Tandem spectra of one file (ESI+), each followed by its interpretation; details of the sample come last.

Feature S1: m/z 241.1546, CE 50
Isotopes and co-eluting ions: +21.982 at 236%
strong (>30%): 70.065 [C4H8N+] 241.155 [precursor]
medium (5-30%): 55.054 [C4H7+] 58.065 [C3H8N+] 72.081 [C4H10N+] 84.081 [C5H10N+] 86.097 [C5H12N+] 112.087 128.106 [C7H14NO+] 195.151
weak (<5%): 115.097
Annotation: The ion is C12H21N2O3+. Class: Carboxylic acids and derivatives. RT = 6.6 min

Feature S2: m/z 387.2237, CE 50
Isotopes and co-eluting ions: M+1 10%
strong (>30%): 70.065 [C4H8N+]
medium (5-30%): 56.050 [C3H6N+] 72.081 [C4H10N+] 74.060 [C3H8NO+] 84.081 [C5H10N+] 86.097 [C5H12N+] 110.097 [C7H12N+] 127.087 [C6H11N2O+] 173.129 [C8H17N2O2+] 187.108 [C8H15N2O3+]
weak (<5%): 58.065 [C3H8N+] 129.103 [C6H13N2O+] 239.139 [C12H19N2O3+]
Annotation: Likely formula C17H30N4O6 ([M+H]+, ion C17H31N4O6+). RT = 6.6 min.
Possible structures for C17H30N4O6 [M+H]+ (probability): CC(NC(=O)C1CCCN1C(=O)C(NC(=O)C(N)C(C)O)C(C)C)C(=O)O (in silico) 17%; other 83%

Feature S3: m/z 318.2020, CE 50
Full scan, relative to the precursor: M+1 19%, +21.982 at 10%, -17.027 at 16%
strong (>30%): 72.081 [C4H10N+]
medium (5-30%): 55.054 [C4H7+] 56.050 [C3H6N+] 60.044 [C2H6NO+] 70.065 [C4H8N+] 74.060 [C3H8NO+] 86.096 [C5H12N+] 118.087 [C5H12NO2+] 128.107 [C7H14NO+] 173.128 [C8H17N2O2+] 219.134 [C9H19N2O4+]
weak (<5%): 132.102 [C6H14NO2+] 159.112 [C7H15N2O2+]
Annotation: Likely formula C14H27N3O5 ([M+H]+, ion C14H28N3O5+). RT = 6.6 min.
Possible structures for C14H27N3O5 [M+H]+ (probability): Leu-Ser-Val, CC(C)CC(N)C(=O)NC(CO)C(=O)NC(C(=O)O)C(C)C 12%; Ser-Leu-Val, CC(C)CC(NC(=O)C(N)CO)C(=O)NC(C(=O)O)C(C)C 4%; other 84%

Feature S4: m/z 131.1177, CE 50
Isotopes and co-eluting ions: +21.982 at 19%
strong (>30%): 69.070 [C5H9+] 85.084 86.096 [C5H12N+] 103.054 114.092 [C6H12NO+]
medium (5-30%): 42.034 [C2H4N+] 44.050 [C2H6N+] 46.029 [CH4NO+] 53.057 56.049 [C3H6N+] 58.029 [C2H4NO+] 65.069 68.980 71.068 72.081 [C4H10N+] 85.077 [C4H9N2+] 114.101 131.118 [precursor]
Annotation: Likely formula C6H14N2O ([M+H]+, ion C6H15N2O+). RT = 6.6 min.
Possible structures for C6H14N2O [M+H]+ (probability): N-(5-aminopentyl)formamide, NCCCCCNC=O 45%; other 55%

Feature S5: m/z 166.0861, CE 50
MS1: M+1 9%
strong (>30%): 120.081 [C8H10N+]
medium (5-30%): 103.054 [C8H7+]
Annotation: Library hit: Phenylalanine; C9H11NO2; [M+H]+; NC(Cc1ccccc1)C(=O)O. Compound class: Organic acids and derivatives > Carboxylic acids and derivatives. RT = 6.6 min

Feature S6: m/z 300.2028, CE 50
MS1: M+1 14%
strong (>30%): 70.065 [C4H8N+] 96.081 [C6H10N+] 98.096 [C6H12N+] 241.155 [C12H21N2O3+]
medium (5-30%): 72.081 [C4H10N+] 112.087 [C5H10N3+] 141.103 [C7H13N2O+] 144.102 [C7H14NO2+] 157.145 [C7H17N4+] 195.149 [C11H19N2O+] 283.176 [C13H23N4O3+] 300.204 [precursor]
weak (<5%): 71.049 [C4H7O+] 142.086 [C7H12NO2+] 167.118 [C9H15N2O+] 201.134 [C8H17N4O2+]
Annotation: Likely formula C13H25N5O3 ([M+H]+, ion C13H26N5O3+). Class: Carboxylic acids and derivatives. RT = 6.6 min

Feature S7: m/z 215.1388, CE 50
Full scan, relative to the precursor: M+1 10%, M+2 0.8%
strong (>30%): 70.065 [C4H8N+ pyrrolinium (proline/pyrrolidine immonium)]
medium (5-30%): 72.081 [C4H10N+ valine immonium] 74.060 [C3H8NO+] 86.096 [C5H12N+] 116.071 [C5H10NO2+ (*NC(C(=O)O)C(C)C)]
weak (<5%): 55.054 [C4H7+]
Annotation: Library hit: H-Pro-Val-OH; C10H18N2O3; [M+H]+; CC(C)C(NC(=O)C1CCCN1)C(=O)O. RT = 6.6 min

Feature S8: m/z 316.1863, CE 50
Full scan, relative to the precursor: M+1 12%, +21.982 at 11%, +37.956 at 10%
strong (>30%): 70.065 [C4H8N+] 72.081 [C4H10N+] 116.071 [C5H10NO2+] 173.129 [C8H17N2O2+]
medium (5-30%): 55.054 [C4H7+] 56.049 [C3H6N+] 60.044 [C2H6NO+] 74.060 [C3H8NO+] 84.081 [C5H10N+] 86.096 [C5H12N+] 101.071 [C4H9N2O+] 128.107 [C7H14NO+] 140.108 [C8H14NO+]
weak (<5%): 114.092 [C6H12NO+] 129.102 [C6H13N2O+]
Annotation: Likely formula C14H25N3O5 ([M+H]+, ion C14H26N3O5+). Class: Carboxylic acids and derivatives. RT = 6.6 min.
Possible structures for C14H25N3O5 [M+H]+ (probability): Thr-Val-Pro, CC(C)C(NC(=O)C(N)C(C)O)C(=O)N1CCCC1C(=O)O 20%; other 80%

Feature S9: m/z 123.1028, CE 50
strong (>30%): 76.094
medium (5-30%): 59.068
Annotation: Unknown. RT = 6.6 min

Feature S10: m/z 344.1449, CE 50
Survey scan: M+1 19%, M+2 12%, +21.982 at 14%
strong (>30%): 70.065 [C4H8N+] 99.092 [C5H11N2+] 127.087 [C6H11N2O+] 197.092 [C9H13N2O3+]
medium (5-30%): 56.938 71.069 72.081 [C4H10N+] 82.065 [C5H8N+] 84.044 [C4H6NO+] 84.081 [C5H10N+] 85.040 [C3H5N2O+] 86.096 [C5H12N+] 102.055 [C4H8NO2+] 128.089 130.050 [C5H8NO3+] 148.061 [C5H10NO4+] 155.082 [C7H11N2O2+] 156.085 172.958 187.108 [C8H15N2O3+] 188.112
Annotation: Likely formula C14H21N3O7 ([M+H]+, ion C14H22N3O7+). Class: Carboxylic acids and derivatives. RT = 6.6 min

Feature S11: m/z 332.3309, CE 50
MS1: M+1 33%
strong (>30%): 58.065 [C3H8N+] 91.054 [C7H7+] 332.331 [precursor]
medium (5-30%): 72.081 [C4H10N+] 240.268 [C16H34N+]
Annotation: The ion is C23H42N+. RT = 6.6 min

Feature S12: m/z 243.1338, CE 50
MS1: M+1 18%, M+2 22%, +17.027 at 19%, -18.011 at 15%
strong (>30%): 70.065 [C4H8N+]
medium (5-30%): 84.081 [C5H10N+] 86.096 [C5H12N+] 98.060 [C5H8NO+] 98.097 [C6H12N+] 243.134 [precursor]
weak (<5%): 84.045 [C4H6NO+]
Annotation: Likely formula C11H18N2O4 ([M+H]+, ion C11H19N2O4+). Class: Carboxylic acids and derivatives. RT = 6.6 min

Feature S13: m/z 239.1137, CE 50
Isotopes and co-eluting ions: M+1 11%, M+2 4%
strong (>30%): 82.052 110.071 [C5H8N3+] 122.071 [C6H8N3+] 167.093 [C7H11N4O+] 193.108 [C9H13N4O+] 195.088 [C8H11N4O2+] 221.103 [C10H13N4O2+]
medium (5-30%): 70.065 [C4H8N+] 74.060 [C3H8NO+] 81.045 [C4H5N2+] 83.061 [C4H7N2+] 93.045 [C5H5N2+] 95.061 [C5H7N2+] 98.060 [C5H8NO+] 108.056 [C5H6N3+] 113.071 [C5H9N2O+] 136.051 [C6H6N3O+] 148.087 [C8H10N3+] 150.066 [C7H8N3O+] 166.061 [C7H8N3O2+] 166.098 [C8H12N3O+] 176.082 [C9H10N3O+] 178.061 [C8H8N3O2+] 239.114 [precursor]
weak (<5%): 56.050 [C3H6N+] 121.039 [C6H5N2O+]
Annotation: Likely formula C10H14N4O3 ([M+H]+, ion C10H15N4O3+). Class: Carboxylic acids and derivatives. RT = 6.6 min.
Possible structures (probability): CC(O)C1NC(=O)C(Cc2cnc[nH]2)NC1=O as [M+H]+ (in silico) 13%; Thr-His, CC(O)C(N)C(=O)NC(Cc1cnc[nH]1)C(=O)O as [M+H-H2O]+ 10%; other 77%

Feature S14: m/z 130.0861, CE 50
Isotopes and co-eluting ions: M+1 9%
strong (>30%): 84.081 [C5H10N+]
medium (5-30%): 70.065 [C4H8N+] 84.044 [C4H6NO+] 130.086 [precursor]
weak (<5%): 56.049 [C3H6N+]
Annotation: The ion is C6H12NO2+. Class: Carboxylic acids and derivatives. Possibly formed in the source. RT = 6.6 min

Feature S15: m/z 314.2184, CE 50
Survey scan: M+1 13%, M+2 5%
strong (>30%): 56.049 70.065 [C4H8N+] 86.096 [C5H12N+] 112.112 [C7H14N+] 314.219 [precursor]
medium (5-30%): 60.056 69.070 [C5H9+] 72.081 [C4H10N+] 98.096 [C6H12N+] 112.087 [C5H10N3+] 116.070 [C5H10NO2+] 130.098 [C5H12N3O+] 141.102 [C7H13N2O+] 142.087 [C7H12NO2+] 156.113 [C7H14N3O+] 158.092 [C6H12N3O2+] 175.119 [C6H15N4O2+] 184.108 [C8H14N3O2+] 253.166 [C12H21N4O2+] 297.192
weak (<5%): 96.081 [C6H10N+] 113.071 [C5H9N2O+] 157.133 255.171 [C13H23N2O3+]
Annotation: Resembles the [M+H]+ spectrum of isoleucylarginine (CCC(C)C(N)C(=O)NC(CCCN=C(N)N)C(=O)O, m/z 288.2030); the precursor differs by +C2H2. Formula C14H27N5O3, [M+H]+. The formula is firmer than the structure. RT = 6.6 min

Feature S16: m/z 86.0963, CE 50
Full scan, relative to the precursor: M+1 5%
strong (>30%): 44.049 [C2H6N+] 86.096 [precursor]
medium (5-30%): 41.038 [C3H5+] 43.054 [C3H7+] 57.057 69.070 [C5H9+]
weak (<5%): 42.034 [C2H4N+]
Annotation: The ion is C5H12N+. Possibly formed in the source. RT = 6.6 min

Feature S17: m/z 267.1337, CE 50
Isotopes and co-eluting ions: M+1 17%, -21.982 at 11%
strong (>30%): 74.060 [C3H8NO+] 120.081 [C8H10N+]
medium (5-30%): 56.049 [C3H6N+] 103.054 166.086 [C9H12NO2+]
Annotation: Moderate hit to H-Thr-Phe-OH, O=C(NC(Cc1ccccc1)C(=O)O)C(N)C(C)O; C13H18N2O4 as [M+H]+. The formula is firmer than the structure. Compound class: Organic acids and derivatives / Carboxylic acids and derivatives. RT = 6.6 min

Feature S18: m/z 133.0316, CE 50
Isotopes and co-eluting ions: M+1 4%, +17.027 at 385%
strong (>30%): 61.011 [C2H5S+] 87.026 [C4H7S+] 133.032 [precursor]
medium (5-30%): 44.979 [CHS+] 46.995 [CH3S+] 53.039 [C4H5+] 57.033 [C3H5O+] 58.995 [C2H3S+] 74.990 [C2H3OS+] 85.010 [C4H5S+] 85.028 [C4H5O2+] 87.099 105.001 [C3H5O2S+]
weak (<5%): 105.037 [C4H9OS+]
Annotation: Likely formula C5H8O2S ([M+H]+, ion C5H9O2S+). RT = 6.6 min.
Possible structures for C5H8O2S [M+H]+ (probability): 3-methylsulfanyloxolan-2-one, CSC1CCOC1=O 42%; other 58%

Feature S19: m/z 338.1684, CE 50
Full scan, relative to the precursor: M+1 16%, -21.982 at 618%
strong (>30%): 138.053 [C5H9NNaO2+] 197.090 [C7H14N2NaO3+] 241.116 [C9H18N2NaO4+] 294.144 338.169 [precursor]
medium (5-30%): 96.042 [C3H7NNaO+] 137.985 142.047 213.255 215.950
Annotation: Likely formula C14H25N3O5 ([M+Na]+, ion C14H25N3NaO5+). RT = 6.6 min.
Possible structures for C14H25N3O5 [M+Na]+ (probability): Thr-Val-Pro, CC(C)C(NC(=O)C(N)C(C)O)C(=O)N1CCCC1C(=O)O 49%; other 51%

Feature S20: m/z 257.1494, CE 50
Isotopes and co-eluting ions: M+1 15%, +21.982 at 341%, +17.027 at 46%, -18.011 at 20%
strong (>30%): 98.060 [C5H8NO+] 98.096 [C6H12N+]
medium (5-30%): 59.042 70.065 [C4H8N+] 84.045 [C4H6NO+] 84.081 [C5H10N+] 126.055 [C6H8NO2+]
Annotation: Likely formula C12H20N2O4 ([M+H]+, ion C12H21N2O4+). Class: Carboxylic acids and derivatives. RT = 6.6 min.
Possible structures for C12H20N2O4 [M+H]+ (probability): CCC(C)C(NC(=O)CN1CCCC1=O)C(=O)O 10%; CC(C)CC(NC(=O)C1CCCN1C=O)C(=O)O (in silico) 6%; CCC(C)C(NC(=O)C1CCCN1C=O)C(=O)O (in silico) 5%; CC(C)CC(NC(=O)CN1CCCC1=O)C(=O)O 3%; other 76%

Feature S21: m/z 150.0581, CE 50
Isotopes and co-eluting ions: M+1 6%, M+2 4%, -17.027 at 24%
strong (>30%): 56.049 [C3H6N+] 61.011 [C2H5S+] 104.053 [C4H10NS+]
medium (5-30%): 74.024 [C2H4NO2+] 74.060 [C3H8NO+] 87.026 [C4H7S+] 102.055 [C4H8NO2+] 133.032 [C5H9O2S+]
Annotation: Methionine, C5H11NO2S, [M+H]+, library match (level 2). SMILES CSCCC(N)C(=O)O. Class: Organic acids and derivatives > Carboxylic acids and derivatives. RT = 6.6 min

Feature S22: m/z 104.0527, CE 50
strong (>30%): 56.049 [C3H6N+] 61.011 [C2H5S+]
weak (<5%): 58.065 [C3H8N+]
Annotation: The ion is C4H10NS+. Possibly formed in the source. RT = 6.6 min

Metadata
Species: Escherichia coli
Acquired on: Thermo Orbitrap Exploris 240
Strain: clinical isolate
Time: 4 h
Dose: 4x MIC
Material: culture supernatant
Project: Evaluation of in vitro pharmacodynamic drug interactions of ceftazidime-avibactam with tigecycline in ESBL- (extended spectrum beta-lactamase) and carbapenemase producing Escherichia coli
